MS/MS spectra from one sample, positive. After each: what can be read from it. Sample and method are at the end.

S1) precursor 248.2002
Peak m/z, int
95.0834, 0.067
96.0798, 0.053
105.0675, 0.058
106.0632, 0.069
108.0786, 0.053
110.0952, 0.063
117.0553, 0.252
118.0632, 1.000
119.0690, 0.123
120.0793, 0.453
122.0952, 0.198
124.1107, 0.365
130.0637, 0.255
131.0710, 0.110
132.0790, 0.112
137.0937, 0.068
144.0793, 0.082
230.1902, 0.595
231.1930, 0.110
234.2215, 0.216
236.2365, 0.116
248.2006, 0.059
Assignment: The ion is C16H26NO+. Retention 7.1 min.
Peak assignments: 95.0834: C7H11+ (loss of C9H15NO) | 96.0798: C6H10N+ (loss of C10H16O) | 105.0675: C8H9+ (loss of C8H17NO) | 106.0632: C7H8N+ (loss of C9H18O) | 108.0786: C7H10N+ (loss of C9H16O) | 110.0952: C7H12N+ (loss of C9H14O) | 118.0632: C8H8N+ (loss of C8H18O) | 120.0793: C8H10N+ (loss of C8H16O) | 122.0952: C8H12N+ (loss of C8H14O) | 124.1107: C8H14N+ (loss of C8H12O) | 130.0637: C9H8N+ (loss of C7H18O) | 132.0790: C9H10N+ (loss of C7H16O) | 137.0937: C9H13O+ (loss of C7H13N) | 230.1902: C16H24N+ (loss of H2O) | 248.2006: C16H26NO+ (precursor)

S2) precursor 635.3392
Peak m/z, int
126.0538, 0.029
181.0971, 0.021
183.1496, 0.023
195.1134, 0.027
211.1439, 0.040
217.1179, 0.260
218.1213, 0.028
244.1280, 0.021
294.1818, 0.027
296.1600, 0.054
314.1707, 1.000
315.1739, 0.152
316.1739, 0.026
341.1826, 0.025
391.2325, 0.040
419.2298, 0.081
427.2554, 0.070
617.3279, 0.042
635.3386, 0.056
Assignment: Likely formula C30H46N6O9 ([M+H]+, ion C30H47N6O9+). Likely class: Polypeptides. Retention 4.4 min.
Peak assignments: 617.3279: C30H45N6O8+ (loss of H2O) | 635.3386: C30H47N6O9+ (precursor)
Ranked candidates for C30H46N6O9 [M+H]+: CC(C)CC(NC(=O)C1CCCN1C(=O)C1CCC(=O)N1)C(=O)N1CCCC1C(=O)N1CCCC1C(=O)NC(C(=O)O)C(C)O (in silico) (13%) | CCC(C)C(NC(=O)C1CCCN1C(=O)C1CCC(=O)N1)C(=O)N1CCCC1C(=O)N1CCCC1C(=O)NC(C(=O)O)C(C)O (in silico) (3%) | not listed (84%)

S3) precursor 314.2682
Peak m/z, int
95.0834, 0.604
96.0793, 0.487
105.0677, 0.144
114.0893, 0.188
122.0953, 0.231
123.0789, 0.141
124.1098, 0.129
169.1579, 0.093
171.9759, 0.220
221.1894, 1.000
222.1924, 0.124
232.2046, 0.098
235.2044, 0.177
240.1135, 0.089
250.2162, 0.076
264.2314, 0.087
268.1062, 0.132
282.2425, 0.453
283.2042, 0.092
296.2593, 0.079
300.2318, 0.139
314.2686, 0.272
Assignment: Likely formula C18H35NO3 ([M+H]+, ion C18H36NO3+). Retention 7.6 min.
Peak assignments: 95.0834: C7H11+ | 96.0793: C6H10N+ | 105.0677: C8H9+ | 114.0893: C6H12NO+ | 122.0953: C8H12N+ (loss of C10H24O3) | 123.0789: C8H11O+ (loss of C10H25NO2) | 124.1098: C8H14N+ (loss of C10H22O3) | 169.1579: C11H21O+ (loss of C7H15NO2) | 221.1894: C15H25O+ (loss of C3H11NO2) | 232.2046: C16H26N+ (loss of C2H10O3) | 235.2044: C16H27O+ (loss of C2H9NO2) | 250.2162: C16H28NO+ (loss of C2H8O2) | 264.2314: C17H30NO+ (loss of CH6O2) | 282.2425: C17H32NO2+ (loss of CH4O) | 314.2686: C18H36NO3+ (precursor)

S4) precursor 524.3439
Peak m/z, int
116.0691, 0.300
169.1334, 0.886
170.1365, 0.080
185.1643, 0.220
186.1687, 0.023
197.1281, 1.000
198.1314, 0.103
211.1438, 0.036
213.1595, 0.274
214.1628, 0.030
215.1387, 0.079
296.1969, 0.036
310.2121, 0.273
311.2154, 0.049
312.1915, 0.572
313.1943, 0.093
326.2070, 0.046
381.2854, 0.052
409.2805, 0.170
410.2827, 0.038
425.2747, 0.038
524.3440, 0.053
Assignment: Likely formula C26H45N5O6 ([M+H]+, ion C26H46N5O6+). Likely class: Polypeptides. Retention 4.9 min.
Peak assignments: 116.0691: C5H10NO2+ | 169.1334: C9H17N2O+ | 185.1643: C10H21N2O+ | 197.1281: C10H17N2O2+ | 310.2121: C16H28N3O3+ | 312.1915: C15H26N3O4+ | 326.2070: C16H28N3O4+ (loss of C10H18N2O2) | 524.3440: C26H46N5O6+ (precursor)
Ranked candidates for C26H45N5O6 [M+H]+: CC(C)CC(NC(=O)C(N)C(C)C)C(=O)N1CCCC1C(=O)NC(C(=O)N1CCCC1C(=O)O)C(C)C (45%) | CCC(C)C(NC(=O)C(N)C(C)C)C(=O)N1CCCC1C(=O)NC(C(=O)N1CCCC1C(=O)O)C(C)C (in silico) (5%) | not listed (50%)

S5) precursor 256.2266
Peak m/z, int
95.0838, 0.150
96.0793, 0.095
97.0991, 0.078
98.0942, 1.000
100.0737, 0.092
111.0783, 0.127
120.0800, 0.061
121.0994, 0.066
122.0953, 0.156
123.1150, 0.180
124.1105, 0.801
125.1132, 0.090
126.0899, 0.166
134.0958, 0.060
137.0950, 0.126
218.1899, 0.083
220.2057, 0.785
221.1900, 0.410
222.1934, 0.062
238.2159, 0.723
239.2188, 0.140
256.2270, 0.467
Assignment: Likely formula C15H29NO2 ([M+H]+, ion C15H30NO2+). Retention 6.5 min.
Peak assignments: 95.0838: C7H11+ (loss of C8H19NO2) | 96.0793: C6H10N+ (loss of C9H20O2) | 97.0991: C7H13+ (loss of C8H17NO2) | 98.0942: C6H12N+ (loss of C9H18O2) | 100.0737: C5H10NO+ (loss of C10H20O) | 111.0783: C7H11O+ (loss of C8H19NO) | 120.0800: C8H10N+ (loss of C7H20O2) | 121.0994: C9H13+ (loss of C6H17NO2) | 122.0953: C8H12N+ (loss of C7H18O2) | 123.1150: C9H15+ (loss of C6H15NO2) | 124.1105: C8H14N+ (loss of C7H16O2) | 126.0899: C7H12NO+ (loss of C8H18O) | 134.0958: C9H12N+ (loss of C6H18O2) | 137.0950: C9H13O+ (loss of C6H17NO) | 220.2057: C15H26N+ (loss of 2 H2O) | 221.1900: C15H25O+ (loss of H2O + NH3) | 238.2159: C15H28NO+ (loss of H2O) | 256.2270: C15H30NO2+ (precursor)

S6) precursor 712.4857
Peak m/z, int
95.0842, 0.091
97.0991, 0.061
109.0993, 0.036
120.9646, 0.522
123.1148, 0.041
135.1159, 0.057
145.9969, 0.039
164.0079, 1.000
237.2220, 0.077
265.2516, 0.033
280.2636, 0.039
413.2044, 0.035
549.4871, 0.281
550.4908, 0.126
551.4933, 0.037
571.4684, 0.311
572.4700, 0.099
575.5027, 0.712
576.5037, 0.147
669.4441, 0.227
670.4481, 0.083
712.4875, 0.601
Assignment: Likely formula C37H72NO8P ([M+Na]+, ion C37H72NNaO8P+). Likely class: Glycerophospholipids. Retention 14.3 min.
Peak assignments: 95.0842: C7H11+ | 97.0991: C7H13+ | 135.1159: C10H15+ | 549.4871: C35H65O4+ (loss of C2H7NNaO4P) | 571.4684: C35H64NaO4+ (loss of C2H8NO4P) | 669.4441: C35H67NaO8P+ (loss of C2H5N) | 712.4875: C37H72NNaO8P+ (precursor)

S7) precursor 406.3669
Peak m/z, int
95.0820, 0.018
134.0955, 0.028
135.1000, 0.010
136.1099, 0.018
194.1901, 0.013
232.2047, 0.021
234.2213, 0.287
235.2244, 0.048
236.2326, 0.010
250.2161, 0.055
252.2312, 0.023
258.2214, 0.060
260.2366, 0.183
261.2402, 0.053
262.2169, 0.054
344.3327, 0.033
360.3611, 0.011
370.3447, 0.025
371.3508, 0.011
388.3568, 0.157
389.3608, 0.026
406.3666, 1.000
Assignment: Best ion formula, uncertain: C26H48NO2+. Retention 11.7 min.
Peak assignments: 134.0955: C9H12N+ | 136.1099: C9H14N+ | 194.1901: C13H24N+ | 232.2047: C16H26N+ (loss of C10H22O2) | 234.2213: C16H28N+ (loss of C10H20O2) | 250.2161: C16H28NO+ (loss of C10H20O) | 252.2312: C16H30NO+ (loss of C10H18O) | 260.2366: C18H30N+ (loss of C8H18O2) | 262.2169: C17H28NO+ (loss of C9H20O) | 370.3447: C26H44N+ (loss of 2 H2O) | 388.3568: C26H46NO+ (loss of H2O) | 406.3666: C26H48NO2+ (precursor)

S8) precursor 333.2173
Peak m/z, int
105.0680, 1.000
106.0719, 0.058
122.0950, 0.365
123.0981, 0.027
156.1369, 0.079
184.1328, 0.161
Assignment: Likely formula C19H28N2O3 ([M+H]+, ion C19H29N2O3+). Retention 8.9 min.
Peak assignments: 105.0680: C8H9+ | 122.0950: C8H12N+ | 156.1369: C9H18NO+ (loss of C10H11NO2) | 184.1328: C10H18NO2+ (loss of C9H11NO)

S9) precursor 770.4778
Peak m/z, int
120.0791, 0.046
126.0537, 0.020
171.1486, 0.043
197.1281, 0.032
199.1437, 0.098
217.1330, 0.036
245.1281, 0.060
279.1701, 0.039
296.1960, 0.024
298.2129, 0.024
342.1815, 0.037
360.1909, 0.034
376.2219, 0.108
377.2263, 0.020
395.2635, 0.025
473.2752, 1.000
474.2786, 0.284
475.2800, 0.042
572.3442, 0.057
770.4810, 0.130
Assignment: Likely formula C40H63N7O8 ([M+H]+, ion C40H64N7O8+). Likely class: Polypeptides. Retention 6.4 min.
Peak assignments: 120.0791: C8H10N+ | 171.1486: C9H19N2O+ | 199.1437: C10H19N2O2+ | 770.4810: C40H64N7O8+ (precursor)
Ranked candidates for C40H63N7O8 [M+H]+: CC(C)CC(NC(=O)C(Cc1ccccc1)NC(=O)C1CCCN1C(=O)C1CCCN1C(=O)C(NC(=O)C(NC(=O)C(N)C(C)C)C(C)C)C(C)C)C(=O)O (in silico) (15%) | not listed (85%)

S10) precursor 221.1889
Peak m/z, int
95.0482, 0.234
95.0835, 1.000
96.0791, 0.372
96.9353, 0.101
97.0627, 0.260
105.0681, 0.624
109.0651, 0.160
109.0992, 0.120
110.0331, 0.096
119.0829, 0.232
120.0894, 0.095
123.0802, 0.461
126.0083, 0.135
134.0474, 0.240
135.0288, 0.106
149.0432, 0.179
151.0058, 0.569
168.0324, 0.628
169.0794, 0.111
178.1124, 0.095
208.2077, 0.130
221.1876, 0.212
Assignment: The ion is C15H25O+. Retention 6.4 min.
Peak assignments: 95.0482: C6H7O+ (loss of C9H18) | 95.0835: C7H11+ (loss of C8H14O) | 97.0627: C6H9O+ (loss of C9H16) | 105.0681: C8H9+ (loss of C7H16O) | 109.0651: C7H9O+ (loss of C8H16) | 109.0992: C8H13+ (loss of C7H12O) | 119.0829: C9H11+ (loss of C6H14O) | 123.0802: C8H11O+ (loss of C7H14) | 221.1876: C15H25O+ (precursor)

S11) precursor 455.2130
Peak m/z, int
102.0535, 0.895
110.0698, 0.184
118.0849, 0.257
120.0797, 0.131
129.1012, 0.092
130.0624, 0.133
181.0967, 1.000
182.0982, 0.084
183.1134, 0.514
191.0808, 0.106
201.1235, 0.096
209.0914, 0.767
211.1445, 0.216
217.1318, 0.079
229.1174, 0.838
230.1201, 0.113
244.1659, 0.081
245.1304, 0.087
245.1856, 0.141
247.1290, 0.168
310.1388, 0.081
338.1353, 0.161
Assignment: The ion is C20H31N4O8+. Retention 3.9 min.
Peak assignments: 102.0535: C4H8NO2+ | 110.0698: C5H8N3+ | 118.0849: C5H12NO2+ | 120.0797: C8H10N+ | 129.1012: C6H13N2O+ | 130.0624: C9H8N+ | 181.0967: C9H13N2O2+ | 183.1134: C14H15+ | 191.0808: C10H11N2O2+ | 209.0914: C10H13N2O3+ | 217.1318: C13H17N2O+ | 229.1174: C10H17N2O4+

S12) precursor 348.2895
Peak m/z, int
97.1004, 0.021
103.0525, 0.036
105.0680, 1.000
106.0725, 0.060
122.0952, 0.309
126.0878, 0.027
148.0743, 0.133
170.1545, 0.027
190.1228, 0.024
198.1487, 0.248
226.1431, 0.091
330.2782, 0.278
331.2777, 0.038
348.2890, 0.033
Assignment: C22H37NO2, [M+H]+: 3-hydroxytetradecanoyl phenethylamine or an isomer (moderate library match). CCCCCCCCCCCC(O)CC(=O)NCCc1ccccc1 The spectrum does not place double bonds or branches. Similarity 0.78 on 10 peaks. Retention 11.5 min.
Peak assignments: 97.1004: C7H13+ | 105.0680: C8H9+ | 122.0952: C8H12N+ | 148.0743: C9H10NO+ | 190.1228: C12H16NO+ (loss of C10H22O) | 330.2782: C22H36NO+ (loss of H2O) | 348.2890: C22H38NO2+ (precursor)

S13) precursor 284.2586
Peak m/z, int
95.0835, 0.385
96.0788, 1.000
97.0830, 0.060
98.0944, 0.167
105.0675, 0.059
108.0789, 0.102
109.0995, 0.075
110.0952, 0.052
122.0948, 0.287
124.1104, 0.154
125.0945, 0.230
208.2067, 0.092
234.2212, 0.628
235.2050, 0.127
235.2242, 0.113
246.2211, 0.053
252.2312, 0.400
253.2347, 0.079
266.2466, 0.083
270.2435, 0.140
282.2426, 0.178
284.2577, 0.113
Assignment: Likely formula C17H33NO2 ([M+H]+, ion C17H34NO2+). Retention 7.1 min.
Peak assignments: 95.0835: C7H11+ (loss of C10H23NO2) | 96.0788: C6H10N+ (loss of C11H24O2) | 98.0944: C6H12N+ (loss of C11H22O2) | 105.0675: C8H9+ (loss of C9H25NO2) | 108.0789: C7H10N+ (loss of C10H24O2) | 109.0995: C8H13+ (loss of C9H21NO2) | 110.0952: C7H12N+ (loss of C10H22O2) | 122.0948: C8H12N+ (loss of C9H22O2) | 124.1104: C8H14N+ (loss of C9H20O2) | 125.0945: C8H13O+ (loss of C9H21NO) | 234.2212: C16H28N+ (loss of CH6O2) | 235.2050: C16H27O+ (loss of CH7NO) | 252.2312: C16H30NO+ (loss of CH4O) | 266.2466: C17H32NO+ (loss of H2O) | 284.2577: C17H34NO2+ (precursor)

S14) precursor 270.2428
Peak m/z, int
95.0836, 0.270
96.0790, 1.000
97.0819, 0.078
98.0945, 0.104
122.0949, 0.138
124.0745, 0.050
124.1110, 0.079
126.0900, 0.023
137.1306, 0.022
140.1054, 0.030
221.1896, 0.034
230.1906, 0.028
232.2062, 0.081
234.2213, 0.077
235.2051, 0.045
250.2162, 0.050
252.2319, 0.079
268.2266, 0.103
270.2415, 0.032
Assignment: Likely formula C16H31NO2 ([M+H]+, ion C16H32NO2+). Retention 6.6 min.
Peak assignments: 95.0836: C7H11+ (loss of C9H21NO2) | 96.0790: C6H10N+ (loss of C10H22O2) | 98.0945: C6H12N+ (loss of C10H20O2) | 122.0949: C8H12N+ (loss of C8H20O2) | 124.0745: C7H10NO+ (loss of C9H22O) | 124.1110: C8H14N+ (loss of C8H18O2) | 234.2213: C16H28N+ (loss of 2 H2O) | 235.2051: C16H27O+ (loss of H2O + NH3) | 252.2319: C16H30NO+ (loss of H2O) | 270.2415: C16H32NO2+ (precursor)

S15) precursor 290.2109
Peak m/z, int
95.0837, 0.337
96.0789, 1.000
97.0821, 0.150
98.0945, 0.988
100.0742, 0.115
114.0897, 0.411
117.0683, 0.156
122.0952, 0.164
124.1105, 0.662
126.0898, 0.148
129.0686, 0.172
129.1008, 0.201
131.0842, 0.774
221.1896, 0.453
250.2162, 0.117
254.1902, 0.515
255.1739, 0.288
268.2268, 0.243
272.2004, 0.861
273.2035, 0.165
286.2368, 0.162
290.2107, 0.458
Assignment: Likely formula C18H27NO2 ([M+H]+, ion C18H28NO2+). Retention 6.3 min.
Peak assignments: 95.0837: C7H11+ (loss of C11H17NO2) | 96.0789: C6H10N+ (loss of C12H18O2) | 98.0945: C6H12N+ (loss of C12H16O2) | 100.0742: C5H10NO+ (loss of C13H18O) | 114.0897: C6H12NO+ (loss of C12H16O) | 117.0683: C9H9+ (loss of C9H19NO2) | 122.0952: C8H12N+ (loss of C10H16O2) | 124.1105: C8H14N+ (loss of C10H14O2) | 126.0898: C7H12NO+ (loss of C11H16O) | 129.0686: C10H9+ (loss of C8H19NO2) | 131.0842: C10H11+ (loss of C8H17NO2) | 221.1896: C15H25O+ (loss of C3H3NO) | 254.1902: C18H24N+ (loss of 2 H2O) | 255.1739: C18H23O+ (loss of H2O + NH3) | 272.2004: C18H26NO+ (loss of H2O) | 290.2107: C18H28NO2+ (precursor)

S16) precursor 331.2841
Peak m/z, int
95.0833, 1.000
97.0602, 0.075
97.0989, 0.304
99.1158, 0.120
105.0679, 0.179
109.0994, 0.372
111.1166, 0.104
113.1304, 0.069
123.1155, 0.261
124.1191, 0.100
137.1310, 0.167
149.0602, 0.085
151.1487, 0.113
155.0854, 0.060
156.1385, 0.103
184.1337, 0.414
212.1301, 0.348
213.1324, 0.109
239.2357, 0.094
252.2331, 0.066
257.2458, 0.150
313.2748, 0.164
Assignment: The ion is C19H39O4+. Retention 12.5 min.
Peak assignments: 95.0833: C7H11+ | 97.0989: C7H13+ | 99.1158: C7H15+ | 105.0679: C8H9+ | 109.0994: C8H13+ | 111.1166: C8H15+ | 113.1304: C8H17+ | 123.1155: C9H15+ | 137.1310: C10H17+ (loss of C9H22O4) | 239.2357: C16H31O+ (loss of C3H8O3) | 257.2458: C16H33O2+ (loss of C3H6O2)

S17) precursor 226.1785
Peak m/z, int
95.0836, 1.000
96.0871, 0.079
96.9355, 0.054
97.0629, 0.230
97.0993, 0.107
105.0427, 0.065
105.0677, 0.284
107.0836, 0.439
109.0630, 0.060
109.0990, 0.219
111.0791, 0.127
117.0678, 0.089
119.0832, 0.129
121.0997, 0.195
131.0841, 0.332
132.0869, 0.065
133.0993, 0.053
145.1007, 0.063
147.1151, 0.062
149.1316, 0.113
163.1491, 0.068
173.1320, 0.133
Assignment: The ion is C13H24NO2+. Retention 12.9 min.
Peak assignments: 95.0836: C7H11+ (loss of C6H13NO2) | 97.0629: C6H9O+ (loss of C7H15NO) | 97.0993: C7H13+ (loss of C6H11NO2) | 105.0677: C8H9+ (loss of C5H15NO2) | 107.0836: C8H11+ (loss of C5H13NO2) | 109.0630: C7H9O+ (loss of C6H15NO) | 109.0990: C8H13+ (loss of C5H11NO2) | 111.0791: C7H11O+ (loss of C6H13NO) | 117.0678: C9H9+ (loss of C4H15NO2) | 119.0832: C9H11+ (loss of C4H13NO2) | 121.0997: C9H13+ (loss of C4H11NO2) | 131.0841: C10H11+ (loss of C3H13NO2) | 133.0993: C10H13+ (loss of C3H11NO2) | 145.1007: C11H13+ (loss of C2H11NO2) | 147.1151: C11H15+ (loss of C2H9NO2) | 149.1316: C11H17+ (loss of C2H7NO2) | 173.1320: C13H17+ (loss of 2 H2O + NH3)

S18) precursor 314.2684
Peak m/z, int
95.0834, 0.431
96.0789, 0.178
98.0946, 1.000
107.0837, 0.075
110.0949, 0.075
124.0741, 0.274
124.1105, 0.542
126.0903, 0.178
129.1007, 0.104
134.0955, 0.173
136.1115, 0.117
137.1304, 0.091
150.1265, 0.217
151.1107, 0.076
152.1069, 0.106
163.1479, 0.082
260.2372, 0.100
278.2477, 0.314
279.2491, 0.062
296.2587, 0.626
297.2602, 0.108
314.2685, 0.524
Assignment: Likely formula C18H35NO3 ([M+H]+, ion C18H36NO3+). Retention 6.8 min.
Peak assignments: 95.0834: C7H11+ | 96.0789: C6H10N+ | 98.0946: C6H12N+ | 107.0837: C8H11+ | 110.0949: C7H12N+ | 124.0741: C7H10NO+ (loss of C11H26O2) | 124.1105: C8H14N+ (loss of C10H22O3) | 126.0903: C7H12NO+ (loss of C11H24O2) | 134.0955: C9H12N+ (loss of C9H24O3) | 136.1115: C9H14N+ (loss of C9H22O3) | 137.1304: C10H17+ (loss of C8H19NO3) | 150.1265: C10H16N+ (loss of C8H20O3) | 151.1107: C10H15O+ (loss of C8H21NO2) | 152.1069: C9H14NO+ (loss of C9H22O2) | 163.1479: C12H19+ (loss of C6H17NO3) | 260.2372: C18H30N+ (loss of 3 H2O) | 278.2477: C18H32NO+ (loss of 2 H2O) | 296.2587: C18H34NO2+ (loss of H2O) | 314.2685: C18H36NO3+ (precursor)

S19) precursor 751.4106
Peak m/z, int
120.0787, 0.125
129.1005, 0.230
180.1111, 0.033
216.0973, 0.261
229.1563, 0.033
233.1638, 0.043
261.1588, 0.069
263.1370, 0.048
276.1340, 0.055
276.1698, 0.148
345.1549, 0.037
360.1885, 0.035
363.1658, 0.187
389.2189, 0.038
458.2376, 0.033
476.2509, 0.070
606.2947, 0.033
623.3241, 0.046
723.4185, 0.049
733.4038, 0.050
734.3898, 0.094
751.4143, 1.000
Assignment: [M+H]+, C38H54N8O8, CC(C)CC1NC(=O)C(Cc2ccccc2)NC(=O)C(CCC(N)=O)NC(=O)C(CO)NC(=O)C(CCCCN)NC(=O)C(Cc2ccccc2)NC1=O, Ambactin A [level 2] No standard was run, so an isomer is possible. (Carboxylic acids and derivatives). Retention 6.6 min.
Peak assignments: 120.0787: C8H10N+ | 129.1005: C6H13N2O+ | 180.1111: C9H14N3O+ | 233.1638: C14H21N2O+ | 723.4185: C37H55N8O7+ (loss of CO) | 733.4038: C38H53N8O7+ (loss of H2O) | 751.4143: C38H55N8O8+ (precursor)

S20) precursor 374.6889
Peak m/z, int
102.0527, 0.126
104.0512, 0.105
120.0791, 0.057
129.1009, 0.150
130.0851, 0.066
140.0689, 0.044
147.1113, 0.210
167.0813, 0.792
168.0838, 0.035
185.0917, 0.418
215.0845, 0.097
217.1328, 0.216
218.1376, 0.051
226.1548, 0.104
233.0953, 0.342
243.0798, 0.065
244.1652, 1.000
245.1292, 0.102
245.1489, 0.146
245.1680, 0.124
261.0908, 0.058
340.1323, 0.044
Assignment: No confident match or formula. Retention 4.3 min.

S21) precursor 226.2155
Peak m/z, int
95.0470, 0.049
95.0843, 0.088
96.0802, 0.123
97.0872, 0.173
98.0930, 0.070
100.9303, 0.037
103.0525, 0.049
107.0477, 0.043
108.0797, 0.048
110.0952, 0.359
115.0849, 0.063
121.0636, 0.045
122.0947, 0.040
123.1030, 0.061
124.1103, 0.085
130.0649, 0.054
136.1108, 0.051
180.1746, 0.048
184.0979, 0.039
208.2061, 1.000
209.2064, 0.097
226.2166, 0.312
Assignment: The ion is C14H28NO+. Retention 5.7 min.
Peak assignments: 95.0470: C6H7O+ (loss of C8H21N) | 95.0843: C7H11+ (loss of C7H17NO) | 96.0802: C6H10N+ (loss of C8H18O) | 108.0797: C7H10N+ (loss of C7H18O) | 110.0952: C7H12N+ (loss of C7H16O) | 122.0947: C8H12N+ (loss of C6H16O) | 124.1103: C8H14N+ (loss of C6H14O) | 180.1746: C12H22N+ (loss of C2H6O) | 208.2061: C14H26N+ (loss of H2O) | 226.2166: C14H28NO+ (precursor)

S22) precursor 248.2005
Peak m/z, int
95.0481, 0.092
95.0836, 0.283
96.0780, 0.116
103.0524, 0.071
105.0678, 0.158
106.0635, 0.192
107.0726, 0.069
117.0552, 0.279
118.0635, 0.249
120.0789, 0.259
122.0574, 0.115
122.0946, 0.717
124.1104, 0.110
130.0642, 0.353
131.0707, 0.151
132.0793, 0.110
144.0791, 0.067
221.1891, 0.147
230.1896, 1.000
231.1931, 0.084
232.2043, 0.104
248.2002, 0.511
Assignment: The ion is C16H26NO+. Retention 6.4 min.
Peak assignments: 95.0481: C6H7O+ (loss of C10H19N) | 95.0836: C7H11+ (loss of C9H15NO) | 103.0524: C8H7+ (loss of C8H19NO) | 105.0678: C8H9+ (loss of C8H17NO) | 106.0635: C7H8N+ (loss of C9H18O) | 118.0635: C8H8N+ (loss of C8H18O) | 120.0789: C8H10N+ (loss of C8H16O) | 122.0574: C7H8NO+ (loss of C9H18) | 122.0946: C8H12N+ (loss of C8H14O) | 124.1104: C8H14N+ (loss of C8H12O) | 130.0642: C9H8N+ (loss of C7H18O) | 132.0793: C9H10N+ (loss of C7H16O) | 221.1891: C15H25O+ (loss of HCN) | 230.1896: C16H24N+ (loss of H2O) | 248.2002: C16H26NO+ (precursor)

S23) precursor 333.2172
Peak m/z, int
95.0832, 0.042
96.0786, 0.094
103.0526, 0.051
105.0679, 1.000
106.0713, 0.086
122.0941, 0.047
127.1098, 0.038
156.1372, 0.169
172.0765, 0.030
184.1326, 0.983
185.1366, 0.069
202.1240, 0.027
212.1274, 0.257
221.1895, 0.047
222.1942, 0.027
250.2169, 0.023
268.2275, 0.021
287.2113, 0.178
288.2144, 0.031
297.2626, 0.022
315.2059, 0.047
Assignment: Likely formula C19H28N2O3 ([M+H]+, ion C19H29N2O3+). Retention 8.0 min.
Peak assignments: 95.0832: C7H11+ | 96.0786: C6H10N+ | 103.0526: C8H7+ | 105.0679: C8H9+ | 122.0941: C8H12N+ | 156.1372: C9H18NO+ (loss of C10H11NO2) | 184.1326: C10H18NO2+ (loss of C9H11NO) | 212.1274: C11H18NO3+ (loss of C8H11N) | 221.1895: C15H25O+ (loss of C4H4N2O2) | 287.2113: C18H27N2O+ (loss of CH2O2) | 315.2059: C19H27N2O2+ (loss of H2O)

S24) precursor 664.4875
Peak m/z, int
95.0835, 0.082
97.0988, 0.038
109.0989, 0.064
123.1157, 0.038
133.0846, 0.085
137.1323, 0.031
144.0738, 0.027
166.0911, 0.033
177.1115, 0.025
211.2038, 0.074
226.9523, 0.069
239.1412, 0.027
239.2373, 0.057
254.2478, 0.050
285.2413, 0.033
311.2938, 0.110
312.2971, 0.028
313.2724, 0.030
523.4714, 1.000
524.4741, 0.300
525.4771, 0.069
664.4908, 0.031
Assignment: Level 3: PE 30:0 | C35H70NO8P | [M+H]+. Retention 14.3 min.
Peak assignments: 95.0835: C7H11+ | 109.0989: C8H13+ | 211.2038: C14H27O+ | 239.2373: C16H31O+ | 254.2478: C16H32NO+ | 311.2938: C20H39O2+ | 523.4714: C33H63O4+ (loss of C2H8NO4P) | 664.4908: C35H71NO8P+ (precursor)

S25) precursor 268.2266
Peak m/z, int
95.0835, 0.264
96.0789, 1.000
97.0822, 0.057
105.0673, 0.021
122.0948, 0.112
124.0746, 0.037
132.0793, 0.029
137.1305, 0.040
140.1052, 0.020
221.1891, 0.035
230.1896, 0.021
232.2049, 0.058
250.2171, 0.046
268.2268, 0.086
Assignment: The ion is C16H30NO2+. Retention 6.2 min.
Peak assignments: 95.0835: C7H11+ (loss of C9H19NO2) | 96.0789: C6H10N+ (loss of C10H20O2) | 122.0948: C8H12N+ (loss of C8H18O2) | 232.2049: C16H26N+ (loss of 2 H2O) | 268.2268: C16H30NO2+ (precursor)

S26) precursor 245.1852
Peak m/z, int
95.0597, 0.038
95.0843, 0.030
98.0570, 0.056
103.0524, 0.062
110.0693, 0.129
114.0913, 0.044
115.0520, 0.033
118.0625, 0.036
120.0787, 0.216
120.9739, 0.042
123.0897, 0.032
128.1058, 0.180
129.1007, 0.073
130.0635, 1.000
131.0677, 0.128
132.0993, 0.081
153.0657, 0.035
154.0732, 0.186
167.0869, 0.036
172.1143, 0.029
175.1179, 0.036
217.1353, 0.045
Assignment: Likely formula C12H24N2O3 ([M+H]+, ion C12H25N2O3+). Retention 3.8 min.
Peak assignments: 103.0524: C8H7+ (loss of C4H18N2O3) | 114.0913: C6H12NO+ (loss of C6H13NO2) | 120.0787: C8H10N+ (loss of C4H15NO3) | 128.1058: C7H14NO+ (loss of C5H11NO2) | 129.1007: C6H13N2O+ (loss of C6H12O2) | 130.0635: C9H8N+ (loss of C3H17NO3) | 132.0993: C6H14NO2+ (loss of C6H11NO)

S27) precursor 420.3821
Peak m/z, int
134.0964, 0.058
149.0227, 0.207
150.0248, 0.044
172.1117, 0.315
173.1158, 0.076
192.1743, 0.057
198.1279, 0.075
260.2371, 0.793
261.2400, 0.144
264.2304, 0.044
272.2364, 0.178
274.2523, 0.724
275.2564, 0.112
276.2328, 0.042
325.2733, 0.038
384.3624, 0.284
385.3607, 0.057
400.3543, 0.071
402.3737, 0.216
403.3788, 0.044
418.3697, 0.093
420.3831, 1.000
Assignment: Best ion formula, uncertain: C27H50NO2+. Retention 11.1 min.
Peak assignments: 134.0964: C9H12N+ | 172.1117: C12H14N+ | 192.1743: C13H22N+ | 260.2371: C18H30N+ (loss of C9H20O2) | 264.2304: C17H30NO+ (loss of C10H20O) | 274.2523: C19H32N+ (loss of C8H18O2) | 384.3624: C27H46N+ (loss of 2 H2O) | 402.3737: C27H48NO+ (loss of H2O) | 420.3831: C27H50NO2+ (precursor)

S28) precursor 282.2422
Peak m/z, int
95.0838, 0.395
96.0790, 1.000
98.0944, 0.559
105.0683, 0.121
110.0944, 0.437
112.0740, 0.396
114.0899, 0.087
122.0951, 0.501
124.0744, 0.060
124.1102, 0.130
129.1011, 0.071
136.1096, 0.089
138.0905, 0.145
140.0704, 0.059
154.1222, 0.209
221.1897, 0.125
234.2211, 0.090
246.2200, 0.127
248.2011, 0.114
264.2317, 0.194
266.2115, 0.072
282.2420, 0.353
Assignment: The ion is C17H32NO2+. Retention 6.7 min.
Peak assignments: 95.0838: C7H11+ (loss of C10H21NO2) | 96.0790: C6H10N+ (loss of C11H22O2) | 98.0944: C6H12N+ (loss of C11H20O2) | 105.0683: C8H9+ (loss of C9H23NO2) | 110.0944: C7H12N+ (loss of C10H20O2) | 112.0740: C6H10NO+ (loss of C11H22O) | 114.0899: C6H12NO+ (loss of C11H20O) | 122.0951: C8H12N+ (loss of C9H20O2) | 124.0744: C7H10NO+ (loss of C10H22O) | 124.1102: C8H14N+ (loss of C9H18O2) | 136.1096: C9H14N+ (loss of C8H18O2) | 138.0905: C8H12NO+ (loss of C9H20O) | 140.0704: C7H10NO2+ (loss of C10H22) | 154.1222: C9H16NO+ (loss of C8H16O) | 221.1897: C15H25O+ (loss of C2H7NO) | 234.2211: C16H28N+ (loss of CH4O2) | 246.2200: C17H28N+ (loss of 2 H2O) | 248.2011: C16H26NO+ (loss of CH6O) | 264.2317: C17H30NO+ (loss of H2O) | 266.2115: C16H28NO2+ (loss of CH4) | 282.2420: C17H32NO2+ (precursor)

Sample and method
Organism or sample type: Xenorhabdus
Acquired on: impact
Preparation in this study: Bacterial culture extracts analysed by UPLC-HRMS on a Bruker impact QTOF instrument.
Title: Xenorhabdus Photorhabdus GoetheUni
Tags: Xenorhabdus, Photorhabus
Accession: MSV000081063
